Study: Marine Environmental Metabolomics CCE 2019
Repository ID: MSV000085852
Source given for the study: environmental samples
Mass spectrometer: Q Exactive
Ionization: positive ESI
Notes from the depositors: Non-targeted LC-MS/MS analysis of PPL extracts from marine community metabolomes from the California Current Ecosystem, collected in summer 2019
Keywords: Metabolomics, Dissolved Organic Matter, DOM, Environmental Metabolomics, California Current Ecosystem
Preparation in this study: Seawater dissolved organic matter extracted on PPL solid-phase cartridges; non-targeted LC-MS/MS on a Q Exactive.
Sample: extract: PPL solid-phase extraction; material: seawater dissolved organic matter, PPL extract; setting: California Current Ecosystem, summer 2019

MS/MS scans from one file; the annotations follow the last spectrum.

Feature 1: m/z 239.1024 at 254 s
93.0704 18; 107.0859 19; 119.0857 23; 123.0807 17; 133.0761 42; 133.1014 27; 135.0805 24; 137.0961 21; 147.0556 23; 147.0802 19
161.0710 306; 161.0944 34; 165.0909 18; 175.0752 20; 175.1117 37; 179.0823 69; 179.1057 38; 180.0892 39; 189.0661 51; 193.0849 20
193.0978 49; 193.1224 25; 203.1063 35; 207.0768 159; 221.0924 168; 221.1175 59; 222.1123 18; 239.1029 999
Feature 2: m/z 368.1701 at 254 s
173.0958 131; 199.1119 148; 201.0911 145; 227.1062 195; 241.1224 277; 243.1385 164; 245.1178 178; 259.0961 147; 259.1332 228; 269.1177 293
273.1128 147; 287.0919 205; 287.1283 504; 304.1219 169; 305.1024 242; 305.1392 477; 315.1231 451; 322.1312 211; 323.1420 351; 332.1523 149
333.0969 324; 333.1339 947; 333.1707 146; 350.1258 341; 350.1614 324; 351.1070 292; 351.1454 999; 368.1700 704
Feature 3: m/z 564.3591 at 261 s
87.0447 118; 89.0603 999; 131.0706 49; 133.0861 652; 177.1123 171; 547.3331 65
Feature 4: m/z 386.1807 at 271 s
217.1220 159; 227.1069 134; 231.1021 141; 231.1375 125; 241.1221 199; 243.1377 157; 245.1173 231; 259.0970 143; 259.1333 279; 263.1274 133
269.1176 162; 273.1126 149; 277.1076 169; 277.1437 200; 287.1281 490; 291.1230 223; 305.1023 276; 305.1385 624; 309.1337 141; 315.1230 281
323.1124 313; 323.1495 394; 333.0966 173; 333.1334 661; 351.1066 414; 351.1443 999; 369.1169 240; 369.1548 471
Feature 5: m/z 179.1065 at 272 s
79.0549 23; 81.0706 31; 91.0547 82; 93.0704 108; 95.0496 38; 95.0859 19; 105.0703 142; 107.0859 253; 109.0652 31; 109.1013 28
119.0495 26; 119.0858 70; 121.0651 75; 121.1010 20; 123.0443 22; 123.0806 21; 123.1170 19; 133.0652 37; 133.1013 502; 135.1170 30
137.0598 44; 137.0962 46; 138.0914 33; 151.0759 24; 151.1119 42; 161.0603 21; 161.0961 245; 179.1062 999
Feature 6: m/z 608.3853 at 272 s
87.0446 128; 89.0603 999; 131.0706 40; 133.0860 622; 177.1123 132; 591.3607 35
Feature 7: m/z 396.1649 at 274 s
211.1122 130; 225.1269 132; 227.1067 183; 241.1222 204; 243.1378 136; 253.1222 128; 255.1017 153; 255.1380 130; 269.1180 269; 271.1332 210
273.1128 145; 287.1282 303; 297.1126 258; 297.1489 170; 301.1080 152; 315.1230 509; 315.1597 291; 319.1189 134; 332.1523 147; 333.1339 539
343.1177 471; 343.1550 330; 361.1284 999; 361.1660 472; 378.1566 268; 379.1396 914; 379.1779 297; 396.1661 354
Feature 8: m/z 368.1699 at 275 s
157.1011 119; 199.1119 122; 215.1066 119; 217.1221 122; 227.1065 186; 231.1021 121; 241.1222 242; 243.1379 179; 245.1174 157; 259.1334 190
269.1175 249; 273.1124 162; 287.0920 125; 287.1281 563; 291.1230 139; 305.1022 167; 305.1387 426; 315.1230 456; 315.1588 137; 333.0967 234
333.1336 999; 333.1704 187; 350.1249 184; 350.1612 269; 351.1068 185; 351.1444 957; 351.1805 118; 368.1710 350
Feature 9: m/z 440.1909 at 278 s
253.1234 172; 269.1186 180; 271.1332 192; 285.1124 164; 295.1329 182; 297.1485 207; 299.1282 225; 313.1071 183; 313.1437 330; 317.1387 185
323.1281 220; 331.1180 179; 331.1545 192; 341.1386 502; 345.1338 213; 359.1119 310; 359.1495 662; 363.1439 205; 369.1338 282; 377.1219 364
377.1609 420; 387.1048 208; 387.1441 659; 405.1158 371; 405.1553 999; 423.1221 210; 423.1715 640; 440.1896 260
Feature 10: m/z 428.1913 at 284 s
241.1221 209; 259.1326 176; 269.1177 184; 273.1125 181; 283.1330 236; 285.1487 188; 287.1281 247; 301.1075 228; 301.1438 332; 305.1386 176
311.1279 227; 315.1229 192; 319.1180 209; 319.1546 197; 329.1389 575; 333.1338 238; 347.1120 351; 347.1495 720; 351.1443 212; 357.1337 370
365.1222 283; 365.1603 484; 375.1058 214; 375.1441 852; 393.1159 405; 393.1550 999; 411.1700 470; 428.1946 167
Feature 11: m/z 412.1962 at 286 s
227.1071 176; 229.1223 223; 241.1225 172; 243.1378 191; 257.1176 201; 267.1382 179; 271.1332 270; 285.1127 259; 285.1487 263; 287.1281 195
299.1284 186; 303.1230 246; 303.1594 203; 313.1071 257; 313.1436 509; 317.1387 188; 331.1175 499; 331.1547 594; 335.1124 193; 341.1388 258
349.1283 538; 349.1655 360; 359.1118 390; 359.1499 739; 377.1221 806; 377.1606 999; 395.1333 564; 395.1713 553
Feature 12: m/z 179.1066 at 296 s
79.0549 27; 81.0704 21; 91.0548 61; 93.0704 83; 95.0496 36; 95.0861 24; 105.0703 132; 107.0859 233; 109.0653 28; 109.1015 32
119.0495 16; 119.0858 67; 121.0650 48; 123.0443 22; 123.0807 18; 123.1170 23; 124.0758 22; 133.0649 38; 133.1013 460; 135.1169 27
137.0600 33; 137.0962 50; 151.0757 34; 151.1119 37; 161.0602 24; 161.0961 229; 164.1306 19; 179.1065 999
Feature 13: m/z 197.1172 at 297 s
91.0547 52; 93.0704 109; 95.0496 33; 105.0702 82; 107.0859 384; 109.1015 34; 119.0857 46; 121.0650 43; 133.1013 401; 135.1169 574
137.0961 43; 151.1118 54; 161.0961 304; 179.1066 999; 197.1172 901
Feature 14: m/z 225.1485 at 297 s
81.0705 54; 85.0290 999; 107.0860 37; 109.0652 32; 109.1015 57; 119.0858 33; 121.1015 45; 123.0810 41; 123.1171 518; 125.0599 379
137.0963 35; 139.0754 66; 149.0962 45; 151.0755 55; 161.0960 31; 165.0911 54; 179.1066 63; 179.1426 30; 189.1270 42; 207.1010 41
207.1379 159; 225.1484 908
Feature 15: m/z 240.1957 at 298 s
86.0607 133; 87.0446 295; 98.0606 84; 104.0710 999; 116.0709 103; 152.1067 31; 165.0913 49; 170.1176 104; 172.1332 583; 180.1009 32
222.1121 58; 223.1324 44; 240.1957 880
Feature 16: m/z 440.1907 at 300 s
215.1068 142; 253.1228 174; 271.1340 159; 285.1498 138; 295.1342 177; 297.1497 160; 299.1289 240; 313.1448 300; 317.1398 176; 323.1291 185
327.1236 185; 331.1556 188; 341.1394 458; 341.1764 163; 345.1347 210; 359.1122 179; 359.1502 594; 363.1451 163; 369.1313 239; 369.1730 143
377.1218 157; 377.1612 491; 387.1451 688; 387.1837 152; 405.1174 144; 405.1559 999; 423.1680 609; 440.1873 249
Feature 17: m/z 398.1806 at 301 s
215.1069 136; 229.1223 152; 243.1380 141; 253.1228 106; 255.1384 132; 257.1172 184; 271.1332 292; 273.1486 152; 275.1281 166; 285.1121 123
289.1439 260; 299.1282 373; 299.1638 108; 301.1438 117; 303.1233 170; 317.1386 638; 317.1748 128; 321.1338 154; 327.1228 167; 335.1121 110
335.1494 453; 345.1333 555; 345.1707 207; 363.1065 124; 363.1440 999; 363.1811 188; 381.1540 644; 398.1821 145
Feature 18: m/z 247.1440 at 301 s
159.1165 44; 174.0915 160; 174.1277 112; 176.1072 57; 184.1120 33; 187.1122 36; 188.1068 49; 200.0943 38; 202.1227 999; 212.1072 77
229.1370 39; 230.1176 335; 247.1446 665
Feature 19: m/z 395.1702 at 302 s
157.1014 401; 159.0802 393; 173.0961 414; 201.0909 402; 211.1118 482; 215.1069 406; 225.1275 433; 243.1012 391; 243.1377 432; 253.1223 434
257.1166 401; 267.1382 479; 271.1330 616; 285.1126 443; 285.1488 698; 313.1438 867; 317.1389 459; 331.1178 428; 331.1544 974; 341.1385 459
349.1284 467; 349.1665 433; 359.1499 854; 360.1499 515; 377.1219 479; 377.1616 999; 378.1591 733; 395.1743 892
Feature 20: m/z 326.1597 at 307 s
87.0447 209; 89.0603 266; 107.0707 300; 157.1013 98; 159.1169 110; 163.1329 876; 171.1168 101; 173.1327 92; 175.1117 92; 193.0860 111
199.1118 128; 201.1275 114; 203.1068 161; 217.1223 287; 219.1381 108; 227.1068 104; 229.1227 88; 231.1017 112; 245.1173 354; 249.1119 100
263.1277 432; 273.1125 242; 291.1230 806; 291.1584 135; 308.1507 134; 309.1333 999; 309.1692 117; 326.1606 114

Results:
1 (239.1024): C11H15N2O4+; most likely C11H14N2O4 as [M+H]+. No structure assigned.
Ranked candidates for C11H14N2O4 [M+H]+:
3-[5-(3-methoxy-3-oxopropyl)pyrazin-2-yl]propanoic acid, COC(=O)CCc1cnc(CCC(=O)O)cn1 (17%)
other (83%)
Peaks:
93.0704 = C7H9+
107.0859 = C8H11+
119.0857 = C9H11+
123.0807 = C8H11O+
133.0761 = C8H9N2+
133.1014 = C10H13+
135.0805 = C9H11O+
137.0961 = C9H13O+
147.0556 = C8H7N2O+ (C3H8O3 lost)
147.0802 = C10H11O+ (CH4N2O3 lost)
161.0710 = C9H9N2O+ (C2H6O3 lost)
165.0909 = C10H13O2+ (CH2N2O2 lost)
179.0823 = C9H11N2O2+ (C2H4O2 lost)
180.0892 = C9H12N2O2+•
189.0661 = C10H9N2O2+ (CH6O2 lost)
193.0978 = C10H13N2O2+ (CH2O2 lost)
207.0768 = C10H11N2O3+ (CH4O lost)
221.0924 = C11H13N2O3+ (H2O lost)
239.1029 = C11H15N2O4+ precursor
2 (368.1701): Composition C18H26NO7+; not identified further.
Peaks:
173.0958 = C12H13O+
199.1119 = C14H15O+
201.0911 = C13H13O2+
241.1224 = C16H17O2+
243.1385 = C16H19O2+
245.1178 = C15H17O3+
259.1332 = C16H19O3+
269.1177 = C17H17O3+ (CH9NO4 lost)
273.1128 = C16H17O4+ (C2H9NO3 lost)
287.0919 = C16H15O5+ (C2H11NO2 lost)
287.1283 = C17H19O4+ (CH7NO3 lost)
305.1024 = C16H17O6+ (C2H9NO lost)
305.1392 = C17H21O5+ (CH5NO2 lost)
315.1231 = C18H19O5+ (2 H2O + NH3 lost)
333.1339 = C18H21O6+ (H2O + NH3 lost)
350.1614 = C18H24NO6+ (H2O lost)
351.1454 = C18H23O7+ (NH3 lost)
368.1700 = C18H26NO7+ precursor
3 (564.3591): [M+NH4]+ of dodecaethylene glycol (C24H50O13); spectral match. OCCOCCOCCOCCOCCOCCOCCOCCOCCOCCOCCOCCO. Belongs to Organic oxygen compounds / Organooxygen compounds.
Peaks:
87.0447 = C4H7O2+
89.0603 = C4H9O2+
131.0706 = C6H11O3+
133.0861 = C6H13O3+
177.1123 = C8H17O4+
547.3331 = C24H51O13+ (NH3 lost)
4 (386.1807): C18H28NO8+; most likely C18H24O8 as [M+NH4]+. No structure assigned.
Peaks:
227.1069 = C15H15O2+
245.1173 = C15H17O3+
259.0970 = C15H15O4+
259.1333 = C16H19O3+
269.1176 = C17H17O3+
273.1126 = C16H17O4+
277.1076 = C15H17O5+
277.1437 = C16H21O4+
287.1281 = C17H19O4+ (CH9NO4 lost)
291.1230 = C16H19O5+ (C2H9NO3 lost)
305.1023 = C16H17O6+ (C2H11NO2 lost)
305.1385 = C17H21O5+ (CH7NO3 lost)
309.1337 = C16H21O6+ (C2H7NO2 lost)
315.1230 = C18H19O5+ (H9NO3 lost)
323.1495 = C17H23O6+ (CH5NO2 lost)
333.1334 = C18H21O6+ (2 H2O + NH3 lost)
351.1443 = C18H23O7+ (H2O + NH3 lost)
369.1548 = C18H25O8+ (NH3 lost)
5 (179.1065): Composition C11H15O2+; not identified further.
Peaks:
79.0549 = C6H7+
81.0706 = C6H9+ (C5H6O2 lost)
91.0547 = C7H7+ (C4H8O2 lost)
93.0704 = C7H9+ (C4H6O2 lost)
95.0496 = C6H7O+ (C5H8O lost)
105.0703 = C8H9+ (C3H6O2 lost)
107.0859 = C8H11+ (C3H4O2 lost)
109.0652 = C7H9O+ (C4H6O lost)
109.1013 = C8H13+ (C3H2O2 lost)
119.0495 = C8H7O+ (C3H8O lost)
119.0858 = C9H11+ (C2H4O2 lost)
121.0651 = C8H9O+ (C3H6O lost)
121.1010 = C9H13+ (C2H2O2 lost)
123.0443 = C7H7O2+ (C4H8 lost)
123.0806 = C8H11O+ (C3H4O lost)
133.0652 = C9H9O+ (C2H6O lost)
133.1013 = C10H13+ (CH2O2 lost)
135.1170 = C10H15+ (CO2 lost)
137.0598 = C8H9O2+ (C3H6 lost)
137.0962 = C9H13O+ (C2H2O lost)
151.0759 = C9H11O2+ (C2H4 lost)
151.1119 = C10H15O+ (CO lost)
161.0961 = C11H13O+ (H2O lost)
179.1062 = C11H15O2+ precursor
6 (608.3853): Formula C26H54O14, ion [M+NH4]+. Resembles HO-PEG13-OH (OCCOCCOCCOCCOCCOCCOCCOCCOCCOCCOCCOCCOCCO) but not peak for peak; possibly an isomer.
Peaks:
87.0446 = C4H7O2+
89.0603 = C4H9O2+
133.0860 = C6H13O3+
177.1123 = C8H17O4+
7 (396.1649): Composition C19H26NO8+; not identified further.
Peaks:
211.1122 = C15H15O+
227.1067 = C15H15O2+
241.1222 = C16H17O2+
243.1378 = C16H19O2+
253.1222 = C17H17O2+
255.1017 = C16H15O3+
255.1380 = C17H19O2+
269.1180 = C17H17O3+
271.1332 = C17H19O3+
273.1128 = C16H17O4+
287.1282 = C17H19O4+
297.1126 = C18H17O4+ (CH9NO4 lost)
301.1080 = C17H17O5+ (C2H9NO3 lost)
315.1230 = C18H19O5+ (CH7NO3 lost)
319.1189 = C17H19O6+ (C2H7NO2 lost)
333.1339 = C18H21O6+ (CH5NO2 lost)
361.1284 = C19H21O7+ (H2O + NH3 lost)
378.1566 = C19H24NO7+ (H2O lost)
379.1396 = C19H23O8+ (NH3 lost)
396.1661 = C19H26NO8+ precursor
8 (368.1699): Composition C18H26NO7+; not identified further.
Peaks:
157.1011 = C12H13+
199.1119 = C14H15O+
215.1066 = C14H15O2+
217.1221 = C14H17O2+
227.1065 = C15H15O2+
231.1021 = C14H15O3+
241.1222 = C16H17O2+
243.1379 = C16H19O2+
245.1174 = C15H17O3+
259.1334 = C16H19O3+
269.1175 = C17H17O3+ (CH9NO4 lost)
273.1124 = C16H17O4+ (C2H9NO3 lost)
287.0920 = C16H15O5+ (C2H11NO2 lost)
287.1281 = C17H19O4+ (CH7NO3 lost)
291.1230 = C16H19O5+ (C2H7NO2 lost)
305.1022 = C16H17O6+ (C2H9NO lost)
305.1387 = C17H21O5+ (CH5NO2 lost)
315.1230 = C18H19O5+ (2 H2O + NH3 lost)
333.1336 = C18H21O6+ (H2O + NH3 lost)
350.1612 = C18H24NO6+ (H2O lost)
351.1444 = C18H23O7+ (NH3 lost)
368.1710 = C18H26NO7+ precursor
9 (440.1909): C21H30NO9+; most likely C21H26O9 as [M+NH4]+. No structure assigned.
Peaks:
271.1332 = C17H19O3+
299.1282 = C18H19O4+
313.1071 = C18H17O5+
313.1437 = C19H21O4+
317.1387 = C18H21O5+
323.1281 = C20H19O4+
331.1180 = C18H19O6+
331.1545 = C19H23O5+
341.1386 = C20H21O5+ (CH9NO4 lost)
345.1338 = C19H21O6+ (C2H9NO3 lost)
359.1495 = C20H23O6+ (CH7NO3 lost)
369.1338 = C21H21O6+ (H9NO3 lost)
377.1609 = C20H25O7+ (CH5NO2 lost)
387.1441 = C21H23O7+ (2 H2O + NH3 lost)
405.1553 = C21H25O8+ (H2O + NH3 lost)
440.1896 = C21H30NO9+ precursor
10 (428.1913): C20H30NO9+; most likely C20H26O9 as [M+NH4]+. No structure assigned.
Peaks:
269.1177 = C17H17O3+
283.1330 = C18H19O3+
285.1487 = C18H21O3+
287.1281 = C17H19O4+
301.1075 = C17H17O5+
301.1438 = C18H21O4+
305.1386 = C17H21O5+
311.1279 = C19H19O4+
315.1229 = C18H19O5+
319.1180 = C17H19O6+
319.1546 = C18H23O5+
329.1389 = C19H21O5+ (CH9NO4 lost)
333.1338 = C18H21O6+ (C2H9NO3 lost)
347.1495 = C19H23O6+ (CH7NO3 lost)
351.1443 = C18H23O7+ (C2H7NO2 lost)
357.1337 = C20H21O6+ (H9NO3 lost)
365.1603 = C19H25O7+ (CH5NO2 lost)
375.1441 = C20H23O7+ (2 H2O + NH3 lost)
393.1550 = C20H25O8+ (H2O + NH3 lost)
428.1946 = C20H30NO9+ precursor
11 (412.1962): C20H30NO8+; most likely C20H26O8 as [M+NH4]+. No structure assigned.
Peaks:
229.1223 = C15H17O2+
243.1378 = C16H19O2+
267.1382 = C18H19O2+
271.1332 = C17H19O3+
285.1127 = C17H17O4+
285.1487 = C18H21O3+
287.1281 = C17H19O4+
299.1284 = C18H19O4+
303.1230 = C17H19O5+
303.1594 = C18H23O4+
313.1071 = C18H17O5+ (C2H13NO3 lost)
313.1436 = C19H21O4+ (CH9NO4 lost)
317.1387 = C18H21O5+ (C2H9NO3 lost)
331.1547 = C19H23O5+ (CH7NO3 lost)
341.1388 = C20H21O5+ (H9NO3 lost)
349.1655 = C19H25O6+ (CH5NO2 lost)
359.1499 = C20H23O6+ (2 H2O + NH3 lost)
377.1606 = C20H25O7+ (H2O + NH3 lost)
395.1713 = C20H27O8+ (NH3 lost)
12 (179.1066): Composition C11H15O2+; not identified further.
Peaks:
79.0549 = C6H7+
81.0704 = C6H9+ (C5H6O2 lost)
91.0548 = C7H7+ (C4H8O2 lost)
93.0704 = C7H9+ (C4H6O2 lost)
95.0496 = C6H7O+ (C5H8O lost)
95.0861 = C7H11+ (C4H4O2 lost)
105.0703 = C8H9+ (C3H6O2 lost)
107.0859 = C8H11+ (C3H4O2 lost)
109.0653 = C7H9O+ (C4H6O lost)
109.1015 = C8H13+ (C3H2O2 lost)
119.0858 = C9H11+ (C2H4O2 lost)
121.0650 = C8H9O+ (C3H6O lost)
123.0443 = C7H7O2+ (C4H8 lost)
123.1170 = C9H15+ (C2O2 lost)
133.0649 = C9H9O+ (C2H6O lost)
133.1013 = C10H13+ (CH2O2 lost)
135.1169 = C10H15+ (CO2 lost)
137.0600 = C8H9O2+ (C3H6 lost)
137.0962 = C9H13O+ (C2H2O lost)
151.0757 = C9H11O2+ (C2H4 lost)
151.1119 = C10H15O+ (CO lost)
161.0961 = C11H13O+ (H2O lost)
179.1065 = C11H15O2+ precursor
13 (197.1172): C11H16O3, seen as [M+H]+. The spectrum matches Loliolide, CC1(C)CC(O)CC2(C)OC(=O)C=C12 (MSI level 2). Compound class: Organoheterocyclic compounds > Benzofurans.
Peaks:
91.0547 = C7H7+
93.0704 = C7H9+
95.0496 = C6H7O+
105.0702 = C8H9+ (C3H8O3 lost)
107.0859 = C8H11+ (C3H6O3 lost)
109.1015 = C8H13+ (C3H4O3 lost)
119.0857 = C9H11+ (C2H6O3 lost)
121.0650 = C8H9O+ (C3H8O2 lost)
133.1013 = C10H13+ (CH2O2 + H2O lost)
135.1169 = C10H15+ (CH2O3 lost)
137.0961 = C9H13O+ (C2H4O2 lost)
151.1118 = C10H15O+ (CH2O2 lost)
161.0961 = C11H13O+ (2 H2O lost)
179.1066 = C11H15O2+ (H2O lost)
197.1172 = C11H17O3+ precursor
14 (225.1485): Composition C13H21O3+; not identified further.
Peaks:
81.0705 = C6H9+
85.0290 = C4H5O2+
109.1015 = C8H13+
121.1015 = C9H13+
123.0810 = C8H11O+
123.1171 = C9H15+
125.0599 = C7H9O2+
139.0754 = C8H11O2+ (C5H10O lost)
149.0962 = C10H13O+ (C3H8O2 lost)
151.0755 = C9H11O2+ (C4H10O lost)
165.0911 = C10H13O2+ (C3H8O lost)
179.1066 = C11H15O2+ (C2H6O lost)
207.1379 = C13H19O2+ (H2O lost)
225.1484 = C13H21O3+ precursor
15 (240.1957): C14H26NO2+; most likely C14H25NO2 as [M+H]+. No structure assigned.
Ranked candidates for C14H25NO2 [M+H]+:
CC(C)=CCN(CC=C(C)C)CCCC(=O)O (in silico) (11%)
other (89%)
Peaks:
86.0607 = C4H8NO+
87.0446 = C4H7O2+
98.0606 = C5H8NO+
104.0710 = C4H10NO2+
116.0709 = C5H10NO2+
170.1176 = C9H16NO2+ (C5H10 lost)
172.1332 = C9H18NO2+ (C5H8 lost)
240.1957 = C14H26NO2+ precursor
16 (440.1907): C21H30NO9+; most likely C21H26O9 as [M+NH4]+. No structure assigned.
Peaks:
215.1068 = C14H15O2+
271.1340 = C17H19O3+
285.1498 = C18H21O3+
295.1342 = C19H19O3+
297.1497 = C19H21O3+
299.1289 = C18H19O4+
313.1448 = C19H21O4+
317.1398 = C18H21O5+
323.1291 = C20H19O4+
327.1236 = C19H19O5+
331.1556 = C19H23O5+
341.1394 = C20H21O5+ (CH9NO4 lost)
345.1347 = C19H21O6+ (C2H9NO3 lost)
359.1502 = C20H23O6+ (CH7NO3 lost)
363.1451 = C19H23O7+ (C2H7NO2 lost)
377.1612 = C20H25O7+ (CH5NO2 lost)
387.1451 = C21H23O7+ (2 H2O + NH3 lost)
405.1559 = C21H25O8+ (H2O + NH3 lost)
17 (398.1806): C19H28NO8+; most likely C19H24O8 as [M+NH4]+. No structure assigned.
Peaks:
215.1069 = C14H15O2+
229.1223 = C15H17O2+
243.1380 = C16H19O2+
253.1228 = C17H17O2+
255.1384 = C17H19O2+
257.1172 = C16H17O3+
271.1332 = C17H19O3+
273.1486 = C17H21O3+
275.1281 = C16H19O4+
285.1121 = C17H17O4+
289.1439 = C17H21O4+
299.1282 = C18H19O4+ (CH9NO4 lost)
301.1438 = C18H21O4+ (CH7NO4 lost)
303.1233 = C17H19O5+ (C2H9NO3 lost)
317.1386 = C18H21O5+ (CH7NO3 lost)
321.1338 = C17H21O6+ (C2H7NO2 lost)
335.1494 = C18H23O6+ (CH5NO2 lost)
363.1440 = C19H23O7+ (H2O + NH3 lost)
398.1821 = C19H28NO8+ precursor
18 (247.1440): Composition C14H19N2O2+; not identified further.
Peaks:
159.1165 = C12H15+ (C2H4N2O2 lost)
174.0915 = C11H12NO+ (C3H7NO lost)
174.1277 = C12H16N+ (C2H3NO2 lost)
176.1072 = C11H14NO+ (C3H5NO lost)
188.1068 = C12H14NO+ (C2H5NO lost)
202.1227 = C13H16NO+ (CH3NO lost)
212.1072 = C14H14NO+ (H2O + NH3 lost)
230.1176 = C14H16NO2+ (NH3 lost)
247.1446 = C14H19N2O2+ precursor
19 (395.1702): No confident match or formula.
20 (326.1597): C16H24NO6+; most likely C16H20O6 as [M+NH4]+. No structure assigned.
Peaks:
87.0447 = C4H7O2+
89.0603 = C4H9O2+
107.0707 = C4H11O3+
157.1013 = C12H13+
159.1169 = C12H15+
163.1329 = C8H19O3+
171.1168 = C13H15+
173.1327 = C13H17+
175.1117 = C12H15O+
193.0860 = C11H13O3+
199.1118 = C14H15O+
201.1275 = C14H17O+
203.1068 = C13H15O2+
217.1223 = C14H17O2+
219.1381 = C14H19O2+
227.1068 = C15H15O2+ (CH9NO4 lost)
229.1227 = C15H17O2+ (CH7NO4 lost)
231.1017 = C14H15O3+ (C2H9NO3 lost)
245.1173 = C15H17O3+ (CH7NO3 lost)
263.1277 = C15H19O4+ (CH5NO2 lost)
273.1125 = C16H17O4+ (2 H2O + NH3 lost)
291.1230 = C16H19O5+ (H2O + NH3 lost)
308.1507 = C16H22NO5+ (H2O lost)
309.1333 = C16H21O6+ (NH3 lost)
326.1606 = C16H24NO6+ precursor
